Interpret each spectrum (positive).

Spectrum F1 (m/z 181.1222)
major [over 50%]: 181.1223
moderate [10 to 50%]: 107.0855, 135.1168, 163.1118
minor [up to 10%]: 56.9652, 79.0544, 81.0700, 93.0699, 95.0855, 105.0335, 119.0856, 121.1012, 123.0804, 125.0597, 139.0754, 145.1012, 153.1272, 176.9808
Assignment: C11H16O2, seen as [M+H]+. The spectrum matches Dihydroactinidiolide, CC1(C)CCCC2(C)OC(=O)C=C12 (MSI level 2). Compound class: Organoheterocyclic compounds > Benzofurans. It comes off at 258 s.
Annotated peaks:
m/z 79.0544 C6H7+
m/z 81.0700 C6H9+
m/z 93.0699 C7H9+ (loss of C4H8O2)
m/z 95.0855 C7H11+ (loss of C4H6O2)
m/z 107.0855 C8H11+ (loss of C3H6O2)
m/z 119.0856 C9H11+ (loss of C2H6O2)
m/z 123.0804 C8H11O+ (loss of C3H6O)
m/z 125.0597 C7H9O2+ (loss of C4H8)
m/z 135.1168 C10H15+ (loss of CH2O2)
m/z 139.0754 C8H11O2+ (loss of C3H6)
m/z 145.1012 C11H13+ (loss of 2 H2O)
m/z 153.1272 C10H17O+ (loss of CO)
m/z 163.1118 C11H15O+ (loss of H2O)
m/z 181.1223 C11H17O2+ precursor

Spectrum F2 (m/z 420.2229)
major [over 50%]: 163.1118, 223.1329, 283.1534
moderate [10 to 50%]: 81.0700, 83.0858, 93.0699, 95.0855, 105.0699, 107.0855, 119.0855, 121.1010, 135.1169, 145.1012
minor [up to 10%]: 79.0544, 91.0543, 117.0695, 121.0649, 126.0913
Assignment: C19H34NO9+; most likely C19H30O9 as [M+NH4]+. No structure assigned. It comes off at 258 s.
Structure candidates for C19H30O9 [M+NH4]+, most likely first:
CC(=O)OCC(OC(C)=O)C(OC(C)=O)C1OC(C)(C)CC(OC(C)=O)C1C: 7%
CCC(OC(C)=O)C(C)C1OC(OC(C)=O)(C(=O)OC)CC(OC(C)=O)C1C: 3%
something else: 90%
Annotated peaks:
m/z 79.0544 C6H7+
m/z 81.0700 C6H9+
m/z 83.0858 C6H11+
m/z 91.0543 C7H7+
m/z 93.0699 C7H9+
m/z 95.0855 C7H11+
m/z 105.0699 C8H9+
m/z 107.0855 C8H11+
m/z 117.0695 C9H9+
m/z 119.0855 C9H11+
m/z 121.0649 C8H9O+
m/z 135.1169 C10H15+
m/z 145.1012 C11H13+
m/z 163.1118 C11H15O+
m/z 223.1329 C13H19O3+
m/z 283.1534 C15H23O5+

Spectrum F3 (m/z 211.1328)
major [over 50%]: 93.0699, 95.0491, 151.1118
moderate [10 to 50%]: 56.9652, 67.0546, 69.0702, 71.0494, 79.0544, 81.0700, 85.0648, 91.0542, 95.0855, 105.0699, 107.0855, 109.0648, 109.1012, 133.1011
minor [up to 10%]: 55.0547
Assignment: Ion formula C12H19O3+; adduct and structure open. It comes off at 261 s.
Annotated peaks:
m/z 55.0547 C4H7+
m/z 67.0546 C5H7+
m/z 69.0702 C5H9+
m/z 71.0494 C4H7O+
m/z 79.0544 C6H7+
m/z 81.0700 C6H9+
m/z 85.0648 C5H9O+
m/z 91.0542 C7H7+
m/z 93.0699 C7H9+
m/z 95.0491 C6H7O+
m/z 95.0855 C7H11+
m/z 105.0699 C8H9+
m/z 107.0855 C8H11+
m/z 109.0648 C7H9O+
m/z 109.1012 C8H13+
m/z 151.1118 C10H15O+ (loss of C2H4O2)

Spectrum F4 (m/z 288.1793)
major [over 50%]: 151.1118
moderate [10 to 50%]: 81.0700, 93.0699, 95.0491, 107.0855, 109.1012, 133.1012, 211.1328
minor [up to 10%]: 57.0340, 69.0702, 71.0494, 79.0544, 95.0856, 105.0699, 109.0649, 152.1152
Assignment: C14H26NO5+; most likely C14H22O5 as [M+NH4]+. No structure assigned. It comes off at 262 s.
Annotated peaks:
m/z 69.0702 C5H9+
m/z 71.0494 C4H7O+
m/z 79.0544 C6H7+
m/z 81.0700 C6H9+
m/z 93.0699 C7H9+
m/z 95.0491 C6H7O+
m/z 107.0855 C8H11+
m/z 109.1012 C8H13+
m/z 151.1118 C10H15O+
m/z 211.1328 C12H19O3+ (loss of C2H7NO2)

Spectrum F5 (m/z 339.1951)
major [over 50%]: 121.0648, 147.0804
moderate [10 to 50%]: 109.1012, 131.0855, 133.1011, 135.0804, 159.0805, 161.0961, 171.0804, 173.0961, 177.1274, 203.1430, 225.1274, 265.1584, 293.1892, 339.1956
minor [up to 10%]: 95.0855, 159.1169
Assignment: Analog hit: 17alpha-Ethinylestradiol-3-methylether | C#CC1(O)CCC2C3CCc4cc(OC)ccc4C3CCC21C | [M+H]+ | delta +27.9949 | +CO. That gives C22H26O3 ([M+H]+). The link is tentative. It comes off at 263 s.
Annotated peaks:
m/z 95.0855 C7H11+
m/z 109.1012 C8H13+
m/z 121.0648 C8H9O+
m/z 131.0855 C10H11+
m/z 135.0804 C9H11O+
m/z 147.0804 C10H11O+
m/z 159.0805 C11H11O+
m/z 159.1169 C12H15+
m/z 161.0961 C11H13O+
m/z 171.0804 C12H11O+
m/z 173.0961 C12H13O+
m/z 177.1274 C12H17O+
m/z 225.1274 C16H17O+
m/z 265.1584 C19H21O+ (loss of C3H6O2)
m/z 293.1892 C21H25O+ (loss of CH2O2)
m/z 339.1956 C22H27O3+ precursor

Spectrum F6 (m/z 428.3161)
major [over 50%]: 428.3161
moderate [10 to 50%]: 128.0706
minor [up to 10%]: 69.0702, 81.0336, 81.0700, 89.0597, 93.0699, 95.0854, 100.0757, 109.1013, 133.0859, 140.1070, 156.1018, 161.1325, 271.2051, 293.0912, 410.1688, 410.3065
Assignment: Ion formula C27H42NO3+; adduct and structure open. It comes off at 265 s.
Annotated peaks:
m/z 69.0702 C5H9+
m/z 81.0336 C5H5O+
m/z 81.0700 C6H9+
m/z 93.0699 C7H9+
m/z 95.0854 C7H11+
m/z 100.0757 C5H10NO+
m/z 109.1013 C8H13+
m/z 128.0706 C6H10NO2+
m/z 140.1070 C8H14NO+
m/z 156.1018 C8H14NO2+
m/z 161.1325 C12H17+
m/z 271.2051 C19H27O+
m/z 410.3065 C27H40NO2+ (loss of H2O)
m/z 428.3161 C27H42NO3+ precursor

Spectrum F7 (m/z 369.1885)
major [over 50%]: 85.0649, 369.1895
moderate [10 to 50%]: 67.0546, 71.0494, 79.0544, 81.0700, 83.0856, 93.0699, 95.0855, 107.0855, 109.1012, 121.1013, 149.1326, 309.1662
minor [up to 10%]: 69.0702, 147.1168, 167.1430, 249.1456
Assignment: C17H30NaO7+; most likely C17H30O7 as [M+Na]+. No structure assigned. It comes off at 265 s.
Annotated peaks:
m/z 67.0546 C5H7+
m/z 69.0702 C5H9+
m/z 71.0494 C4H7O+
m/z 79.0544 C6H7+
m/z 81.0700 C6H9+
m/z 83.0856 C6H11+
m/z 85.0649 C5H9O+
m/z 93.0699 C7H9+
m/z 95.0855 C7H11+
m/z 107.0855 C8H11+
m/z 109.1012 C8H13+
m/z 147.1168 C11H15+
m/z 149.1326 C11H17+
m/z 167.1430 C11H19O+
m/z 249.1456 C13H22NaO3+
m/z 309.1662 C15H26NaO5+ (loss of C2H4O2)
m/z 369.1895 C17H30NaO7+ precursor

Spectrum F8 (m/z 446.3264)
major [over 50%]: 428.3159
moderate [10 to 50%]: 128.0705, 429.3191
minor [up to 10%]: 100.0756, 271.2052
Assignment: Ion formula C27H44NO4+; adduct and structure open. Class: Steroids and steroid derivatives. It comes off at 268 s.
Annotated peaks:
m/z 128.0705 C6H10NO2+
m/z 428.3159 C27H42NO3+ (loss of H2O)

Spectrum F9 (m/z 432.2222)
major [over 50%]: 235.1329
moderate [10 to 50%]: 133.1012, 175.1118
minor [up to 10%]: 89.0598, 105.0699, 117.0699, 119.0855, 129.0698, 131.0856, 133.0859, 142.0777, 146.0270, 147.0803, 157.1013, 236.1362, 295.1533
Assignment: C20H34NO9+; most likely C20H30O9 as [M+NH4]+. No structure assigned. Class: Carboxylic acids and derivatives. It comes off at 268 s.
Annotated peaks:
m/z 89.0598 C4H9O2+
m/z 105.0699 C8H9+
m/z 117.0699 C9H9+
m/z 131.0856 C10H11+
m/z 157.1013 C12H13+
m/z 175.1118 C12H15O+
m/z 235.1329 C14H19O3+
m/z 295.1533 C16H23O5+

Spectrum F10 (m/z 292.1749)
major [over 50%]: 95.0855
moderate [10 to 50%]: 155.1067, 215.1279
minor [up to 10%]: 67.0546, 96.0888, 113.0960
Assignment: C13H26NO6+; most likely C13H22O6 as [M+NH4]+. No structure assigned. Class: Carboxylic acids and derivatives. It comes off at 269 s.
Annotated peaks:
m/z 67.0546 C5H7+
m/z 95.0855 C7H11+
m/z 155.1067 C9H15O2+
m/z 215.1279 C11H19O4+ (loss of C2H7NO2)

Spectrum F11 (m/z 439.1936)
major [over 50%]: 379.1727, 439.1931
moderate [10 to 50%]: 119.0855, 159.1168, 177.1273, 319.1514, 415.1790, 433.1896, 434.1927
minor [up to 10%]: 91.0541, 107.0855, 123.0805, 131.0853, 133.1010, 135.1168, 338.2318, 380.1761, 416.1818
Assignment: C20H32NaO9+; most likely C20H32O9 as [M+Na]+. No structure assigned. Class: Carboxylic acids and derivatives. It comes off at 271 s.
Annotated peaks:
m/z 91.0541 C7H7+
m/z 107.0855 C8H11+
m/z 119.0855 C9H11+
m/z 123.0805 C8H11O+
m/z 131.0853 C10H11+
m/z 135.1168 C10H15+
m/z 159.1168 C12H15+
m/z 177.1273 C12H17O+
m/z 319.1514 C16H24NaO5+
m/z 379.1727 C18H28NaO7+ (loss of C2H4O2)
m/z 439.1931 C20H32NaO9+ precursor

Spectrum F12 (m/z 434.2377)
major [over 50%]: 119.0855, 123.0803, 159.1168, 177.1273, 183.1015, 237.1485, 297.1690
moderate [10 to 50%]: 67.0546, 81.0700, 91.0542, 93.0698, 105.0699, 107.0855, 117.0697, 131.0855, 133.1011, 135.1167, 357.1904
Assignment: C20H36NO9+; most likely C20H32O9 as [M+NH4]+. No structure assigned. Class: Carboxylic acids and derivatives. It comes off at 272 s.
Annotated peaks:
m/z 67.0546 C5H7+
m/z 81.0700 C6H9+
m/z 91.0542 C7H7+
m/z 93.0698 C7H9+
m/z 105.0699 C8H9+
m/z 107.0855 C8H11+
m/z 117.0697 C9H9+
m/z 119.0855 C9H11+
m/z 123.0803 C8H11O+
m/z 131.0855 C10H11+
m/z 135.1167 C10H15+
m/z 159.1168 C12H15+
m/z 177.1273 C12H17O+
m/z 183.1015 C10H15O3+
m/z 237.1485 C14H21O3+
m/z 297.1690 C16H25O5+
m/z 357.1904 C18H29O7+ (loss of C2H7NO2)

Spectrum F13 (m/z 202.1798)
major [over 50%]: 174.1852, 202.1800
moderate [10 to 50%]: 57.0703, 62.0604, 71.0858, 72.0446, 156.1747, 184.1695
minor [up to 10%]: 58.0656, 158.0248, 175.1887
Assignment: C11H24NO2+; most likely C11H23NO2 as [M+H]+. No structure assigned. Class: Carboxylic acids and derivatives. It comes off at 274 s.
Structure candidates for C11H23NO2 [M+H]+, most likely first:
CCCCCCCCN(C=O)CCO (in silico): 19%
something else: 81%
Annotated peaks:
m/z 57.0703 C4H9+
m/z 62.0604 C2H8NO+
m/z 71.0858 C5H11+
m/z 72.0446 C3H6NO+
m/z 156.1747 C10H22N+ (loss of CH2O2)
m/z 174.1852 C10H24NO+ (loss of CO)
m/z 184.1695 C11H22NO+ (loss of H2O)
m/z 202.1800 C11H24NO2+ precursor

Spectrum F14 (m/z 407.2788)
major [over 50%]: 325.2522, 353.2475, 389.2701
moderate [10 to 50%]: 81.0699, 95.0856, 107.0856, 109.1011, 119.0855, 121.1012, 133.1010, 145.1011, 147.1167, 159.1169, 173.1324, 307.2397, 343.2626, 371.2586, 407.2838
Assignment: C24H39O5+; most likely C24H38O5 as [M+H]+. No structure assigned. Class: Steroids and steroid derivatives. It comes off at 275 s.
Annotated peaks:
m/z 81.0699 C6H9+
m/z 95.0856 C7H11+
m/z 107.0856 C8H11+
m/z 109.1011 C8H13+
m/z 119.0855 C9H11+
m/z 145.1011 C11H13+
m/z 147.1167 C11H15+
m/z 159.1169 C12H15+
m/z 173.1324 C13H17+
m/z 325.2522 C23H33O+ (loss of CH6O4)
m/z 343.2626 C23H35O2+ (loss of CH2O2 + H2O)
m/z 353.2475 C24H33O2+ (loss of 3 H2O)
m/z 371.2586 C24H35O3+ (loss of 2 H2O)
m/z 389.2701 C24H37O4+ (loss of H2O)
m/z 407.2838 C24H39O5+ precursor

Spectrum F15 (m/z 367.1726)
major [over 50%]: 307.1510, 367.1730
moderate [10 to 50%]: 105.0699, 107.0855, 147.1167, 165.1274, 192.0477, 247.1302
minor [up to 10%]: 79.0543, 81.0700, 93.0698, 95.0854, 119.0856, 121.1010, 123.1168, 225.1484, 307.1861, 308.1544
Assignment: C17H28NaO7+; most likely C17H28O7 as [M+Na]+. No structure assigned. Class: Carboxylic acids and derivatives. It comes off at 277 s.
Annotated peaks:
m/z 79.0543 C6H7+
m/z 81.0700 C6H9+
m/z 93.0698 C7H9+
m/z 95.0854 C7H11+
m/z 105.0699 C8H9+
m/z 107.0855 C8H11+
m/z 119.0856 C9H11+
m/z 123.1168 C9H15+
m/z 147.1167 C11H15+
m/z 165.1274 C11H17O+
m/z 225.1484 C13H21O3+
m/z 247.1302 C13H20NaO3+
m/z 307.1510 C15H24NaO5+ (loss of C2H4O2)
m/z 367.1730 C17H28NaO7+ precursor

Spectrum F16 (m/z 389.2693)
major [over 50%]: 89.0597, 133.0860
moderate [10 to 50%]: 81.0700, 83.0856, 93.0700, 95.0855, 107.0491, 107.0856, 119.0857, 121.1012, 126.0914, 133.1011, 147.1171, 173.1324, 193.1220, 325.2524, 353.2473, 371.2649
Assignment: Ion formula C24H37O4+; adduct and structure open. Class: Steroids and steroid derivatives. It comes off at 278 s.
Annotated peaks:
m/z 81.0700 C6H9+
m/z 83.0856 C6H11+
m/z 93.0700 C7H9+
m/z 95.0855 C7H11+
m/z 107.0491 C7H7O+
m/z 107.0856 C8H11+
m/z 119.0857 C9H11+
m/z 147.1171 C11H15+
m/z 173.1324 C13H17+
m/z 193.1220 C12H17O2+
m/z 325.2524 C23H33O+ (loss of CH2O2 + H2O)
m/z 353.2473 C24H33O2+ (loss of 2 H2O)

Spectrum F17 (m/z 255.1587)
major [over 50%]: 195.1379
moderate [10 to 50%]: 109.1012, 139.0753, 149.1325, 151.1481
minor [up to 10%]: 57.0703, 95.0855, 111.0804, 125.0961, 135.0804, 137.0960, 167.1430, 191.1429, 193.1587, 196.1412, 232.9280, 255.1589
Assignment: Ion formula C14H23O4+; adduct and structure open. It comes off at 280 s.
Annotated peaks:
m/z 57.0703 C4H9+
m/z 95.0855 C7H11+
m/z 109.1012 C8H13+
m/z 125.0961 C8H13O+
m/z 135.0804 C9H11O+
m/z 137.0960 C9H13O+
m/z 139.0753 C8H11O2+
m/z 149.1325 C11H17+
m/z 151.1481 C11H19+
m/z 167.1430 C11H19O+ (loss of C3H4O3)
m/z 191.1429 C13H19O+ (loss of CH2O2 + H2O)
m/z 195.1379 C12H19O2+ (loss of C2H4O2)
m/z 255.1589 C14H23O4+ precursor

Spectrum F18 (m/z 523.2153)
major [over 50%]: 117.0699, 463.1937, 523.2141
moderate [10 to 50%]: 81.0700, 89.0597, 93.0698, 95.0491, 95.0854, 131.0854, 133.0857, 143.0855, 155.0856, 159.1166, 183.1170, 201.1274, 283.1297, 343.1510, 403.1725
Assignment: C24H36NaO11+; most likely C24H36O11 as [M+Na]+. No structure assigned. It comes off at 281 s.
Annotated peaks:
m/z 81.0700 C6H9+
m/z 89.0597 C4H9O2+
m/z 93.0698 C7H9+
m/z 95.0491 C6H7O+
m/z 95.0854 C7H11+
m/z 117.0699 C9H9+
m/z 131.0854 C10H11+
m/z 143.0855 C11H11+
m/z 155.0856 C12H11+
m/z 159.1166 C12H15+
m/z 183.1170 C14H15+
m/z 201.1274 C14H17O+
m/z 283.1297 C16H20NaO3+
m/z 343.1510 C18H24NaO5+
m/z 403.1725 C20H28NaO7+
m/z 463.1937 C22H32NaO9+ (loss of C2H4O2)
m/z 523.2141 C24H36NaO11+ precursor

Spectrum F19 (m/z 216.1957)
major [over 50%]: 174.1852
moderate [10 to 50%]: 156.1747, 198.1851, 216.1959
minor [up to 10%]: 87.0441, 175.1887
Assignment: Ion formula C12H26NO2+; adduct and structure open. Class: Carboxylic acids and derivatives. It comes off at 282 s.
Annotated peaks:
m/z 87.0441 C4H7O2+
m/z 156.1747 C10H22N+ (loss of C2H4O2)
m/z 174.1852 C10H24NO+ (loss of C2H2O)
m/z 198.1851 C12H24NO+ (loss of H2O)
m/z 216.1959 C12H26NO2+ precursor

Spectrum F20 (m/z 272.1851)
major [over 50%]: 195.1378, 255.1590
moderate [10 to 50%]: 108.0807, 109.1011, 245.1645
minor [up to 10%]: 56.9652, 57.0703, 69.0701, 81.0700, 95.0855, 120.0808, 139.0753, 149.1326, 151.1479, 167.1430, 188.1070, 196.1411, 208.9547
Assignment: C14H26NO4+; most likely C14H22O4 as [M+NH4]+. No structure assigned. It comes off at 282 s.
Structure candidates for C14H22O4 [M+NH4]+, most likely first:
CCC1(C(C)C)OC(=O)C(=C(C)OC(C)=O)C1C: 16%
CC(C)(C)CC(C)(C)C1=CC(=O)OC1CC(=O)O: 6%
CCC1(CC)OC(=O)C(=C(C)OC(C)=O)C1(C)C: 5%
something else: 73%
Annotated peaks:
m/z 57.0703 C4H9+
m/z 69.0701 C5H9+
m/z 81.0700 C6H9+
m/z 95.0855 C7H11+
m/z 109.1011 C8H13+
m/z 139.0753 C8H11O2+
m/z 149.1326 C11H17+
m/z 151.1479 C11H19+
m/z 167.1430 C11H19O+
m/z 188.1070 C12H14NO+ (loss of C2H12O3)
m/z 195.1378 C12H19O2+ (loss of C2H7NO2)
m/z 255.1590 C14H23O4+ (loss of NH3)

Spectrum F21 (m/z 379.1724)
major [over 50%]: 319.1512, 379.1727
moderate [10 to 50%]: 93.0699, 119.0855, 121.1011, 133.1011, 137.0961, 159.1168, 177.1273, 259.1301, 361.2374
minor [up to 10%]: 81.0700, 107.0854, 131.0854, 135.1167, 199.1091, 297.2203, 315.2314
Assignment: C18H28NaO7+; most likely C18H28O7 as [M+Na]+. No structure assigned. It comes off at 284 s.
Annotated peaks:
m/z 81.0700 C6H9+
m/z 93.0699 C7H9+
m/z 107.0854 C8H11+
m/z 119.0855 C9H11+
m/z 131.0854 C10H11+
m/z 135.1167 C10H15+
m/z 137.0961 C9H13O+
m/z 159.1168 C12H15+
m/z 177.1273 C12H17O+
m/z 199.1091 C12H16NaO+
m/z 259.1301 C14H20NaO3+
m/z 319.1512 C16H24NaO5+ (loss of C2H4O2)
m/z 379.1727 C18H28NaO7+ precursor

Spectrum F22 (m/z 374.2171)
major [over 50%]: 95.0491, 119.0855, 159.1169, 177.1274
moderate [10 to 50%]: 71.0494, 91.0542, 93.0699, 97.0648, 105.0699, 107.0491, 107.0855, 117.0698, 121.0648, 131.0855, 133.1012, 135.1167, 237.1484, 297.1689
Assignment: C18H32NO7+; most likely C18H28O7 as [M+NH4]+. No structure assigned. It comes off at 284 s.
Annotated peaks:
m/z 71.0494 C4H7O+
m/z 91.0542 C7H7+
m/z 93.0699 C7H9+
m/z 95.0491 C6H7O+
m/z 97.0648 C6H9O+
m/z 105.0699 C8H9+
m/z 107.0491 C7H7O+
m/z 107.0855 C8H11+
m/z 117.0698 C9H9+
m/z 119.0855 C9H11+
m/z 121.0648 C8H9O+
m/z 131.0855 C10H11+
m/z 135.1167 C10H15+
m/z 159.1169 C12H15+
m/z 177.1274 C12H17O+
m/z 237.1484 C14H21O3+
m/z 297.1689 C16H25O5+ (loss of C2H7NO2)

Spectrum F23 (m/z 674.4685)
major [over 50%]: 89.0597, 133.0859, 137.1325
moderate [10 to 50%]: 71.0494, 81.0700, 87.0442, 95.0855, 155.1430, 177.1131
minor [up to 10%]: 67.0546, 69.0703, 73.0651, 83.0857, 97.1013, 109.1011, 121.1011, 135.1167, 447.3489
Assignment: C32H68NO13+; most likely C32H64O13 as [M+NH4]+. No structure assigned. It comes off at 286 s.
Annotated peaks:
m/z 69.0703 C5H9+
m/z 71.0494 C4H7O+
m/z 73.0651 C4H9O+
m/z 81.0700 C6H9+
m/z 83.0857 C6H11+
m/z 87.0442 C4H7O2+
m/z 89.0597 C4H9O2+
m/z 95.0855 C7H11+
m/z 97.1013 C7H13+
m/z 137.1325 C10H17+
m/z 155.1430 C10H19O+
m/z 177.1131 C8H17O4+

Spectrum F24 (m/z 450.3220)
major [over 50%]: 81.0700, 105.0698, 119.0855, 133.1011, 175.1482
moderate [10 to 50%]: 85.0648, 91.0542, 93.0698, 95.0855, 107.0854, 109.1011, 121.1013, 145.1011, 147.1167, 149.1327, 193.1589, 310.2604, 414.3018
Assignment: C26H43NO5, [M+H]+: Glycoursodeoxycholic acid or an isomer (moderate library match). C1CC2(C)C(CC1O)CC(O)C1C2CCC2(C)C(C(C)CCC(=O)NCC(=O)O)CCC12 Ambiguous: glycodeoxycholic acid (CC(CCC(=O)NCC(=O)O)C1CCC2C3CCC4CC(O)CCC4(C)C3CC(O)C12C) fits too. Belongs to Steroids and steroid derivatives. It comes off at 287 s.
Annotated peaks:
m/z 81.0700 C6H9+
m/z 85.0648 C5H9O+
m/z 91.0542 C7H7+
m/z 93.0698 C7H9+
m/z 95.0855 C7H11+
m/z 105.0698 C8H9+
m/z 107.0854 C8H11+
m/z 109.1011 C8H13+
m/z 119.0855 C9H11+
m/z 145.1011 C11H13+
m/z 147.1167 C11H15+
m/z 149.1327 C11H17+
m/z 175.1482 C13H19+
m/z 414.3018 C26H40NO3+ (loss of 2 H2O)

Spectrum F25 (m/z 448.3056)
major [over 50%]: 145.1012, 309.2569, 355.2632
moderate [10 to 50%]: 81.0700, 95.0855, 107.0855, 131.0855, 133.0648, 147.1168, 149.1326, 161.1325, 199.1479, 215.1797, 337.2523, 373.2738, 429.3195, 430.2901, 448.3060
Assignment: Ion formula C26H42NO5+; adduct and structure open. Class: Steroids and steroid derivatives. It comes off at 287 s.
Annotated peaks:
m/z 81.0700 C6H9+
m/z 95.0855 C7H11+
m/z 107.0855 C8H11+
m/z 131.0855 C10H11+
m/z 133.0648 C9H9O+
m/z 145.1012 C11H13+
m/z 147.1168 C11H15+
m/z 149.1326 C11H17+
m/z 161.1325 C12H17+
m/z 199.1479 C15H19+
m/z 215.1797 C16H23+
m/z 309.2569 C23H33+
m/z 337.2523 C24H33O+
m/z 355.2632 C24H35O2+ (loss of C2H7NO3)
m/z 373.2738 C24H37O3+ (loss of C2H5NO2)
m/z 448.3060 C26H42NO5+ precursor

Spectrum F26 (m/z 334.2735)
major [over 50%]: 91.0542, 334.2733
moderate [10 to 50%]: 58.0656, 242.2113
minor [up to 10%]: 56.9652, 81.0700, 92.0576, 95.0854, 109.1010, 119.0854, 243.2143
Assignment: C21H36NO2+; most likely C21H36NO2 as [M]+. No structure assigned. Class: Benzene and substituted derivatives. It comes off at 289 s.
Structure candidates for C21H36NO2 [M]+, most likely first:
C[N+](C)(CCCCCCCCCCCC(=O)O)Cc1ccccc1 (in silico): 20%
something else: 80%
Annotated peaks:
m/z 58.0656 C3H8N+
m/z 91.0542 C7H7+
m/z 95.0854 C7H11+
m/z 119.0854 C9H11+
m/z 242.2113 C14H28NO2+ (loss of C7H8)
m/z 334.2733 C21H36NO2+ precursor

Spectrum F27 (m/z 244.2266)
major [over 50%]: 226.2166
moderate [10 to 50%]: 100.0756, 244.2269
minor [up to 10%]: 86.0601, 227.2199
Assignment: C14H30NO2+; most likely C14H29NO2 as [M+H]+. No structure assigned. It comes off at 289 s.
Annotated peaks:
m/z 86.0601 C4H8NO+
m/z 100.0756 C5H10NO+
m/z 226.2166 C14H28NO+ (loss of H2O)
m/z 244.2269 C14H30NO2+ precursor

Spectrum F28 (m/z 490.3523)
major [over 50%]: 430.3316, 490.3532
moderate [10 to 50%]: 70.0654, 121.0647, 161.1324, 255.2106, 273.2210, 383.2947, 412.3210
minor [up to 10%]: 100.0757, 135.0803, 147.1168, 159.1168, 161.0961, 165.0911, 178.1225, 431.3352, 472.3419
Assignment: Ion formula C29H48NO5+; adduct and structure open. Class: Steroids and steroid derivatives. It comes off at 290 s.
Annotated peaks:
m/z 70.0654 C4H8N+
m/z 100.0757 C5H10NO+
m/z 121.0647 C8H9O+
m/z 135.0803 C9H11O+
m/z 147.1168 C11H15+
m/z 159.1168 C12H15+
m/z 161.0961 C11H13O+
m/z 161.1324 C12H17+
m/z 165.0911 C10H13O2+
m/z 178.1225 C11H16NO+
m/z 255.2106 C19H27+
m/z 273.2210 C19H29O+
m/z 383.2947 C26H39O2+
m/z 412.3210 C27H42NO2+ (loss of C2H6O3)
m/z 430.3316 C27H44NO3+ (loss of C2H4O2)
m/z 472.3419 C29H46NO4+ (loss of H2O)
m/z 490.3532 C29H48NO5+ precursor

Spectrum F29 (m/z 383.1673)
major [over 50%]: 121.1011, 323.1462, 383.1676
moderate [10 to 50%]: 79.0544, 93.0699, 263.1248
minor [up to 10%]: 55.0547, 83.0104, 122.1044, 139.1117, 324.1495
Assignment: C17H28NaO8+; most likely C17H28O8 as [M+Na]+. No structure assigned. Class: Carboxylic acids and derivatives. It comes off at 290 s.
Structure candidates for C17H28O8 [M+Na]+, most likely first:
[5-acetyloxy-3,3-bis(2-acetyloxyethyl)pentyl] acetate, CC(=O)OCCC(CCOC(C)=O)(CCOC(C)=O)CCOC(C)=O: 24%
4,6,8-triacetyloxynonan-2-yl acetate, CC(=O)OC(C)CC(CC(CC(C)OC(C)=O)OC(C)=O)OC(C)=O: 17%
[(2R,3R,4R,5S)-3,4,5-triacetyloxynonan-2-yl] acetate, CCCCC(OC(C)=O)C(OC(C)=O)C(OC(C)=O)C(C)OC(C)=O: 6%
[(2S,3S,4R)-2,3,4-triacetyloxynonyl] acetate, CCCCCC(OC(C)=O)C(OC(C)=O)C(COC(C)=O)OC(C)=O: 4%
something else: 49%
Annotated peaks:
m/z 79.0544 C6H7+
m/z 83.0104 C2H4NaO2+
m/z 93.0699 C7H9+
m/z 139.1117 C9H15O+
m/z 263.1248 C13H20NaO4+
m/z 323.1462 C15H24NaO6+ (loss of C2H4O2)
m/z 383.1676 C17H28NaO8+ precursor

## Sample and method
Sample origin: Homo sapiens
MS platform: Q Exactive
Study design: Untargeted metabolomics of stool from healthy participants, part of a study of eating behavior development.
Run details: extract: ethanol-water (9:1); material: stool; method: C18 RP-UHPLC, Q Exactive, positive mode; clinical group: healthy
Title: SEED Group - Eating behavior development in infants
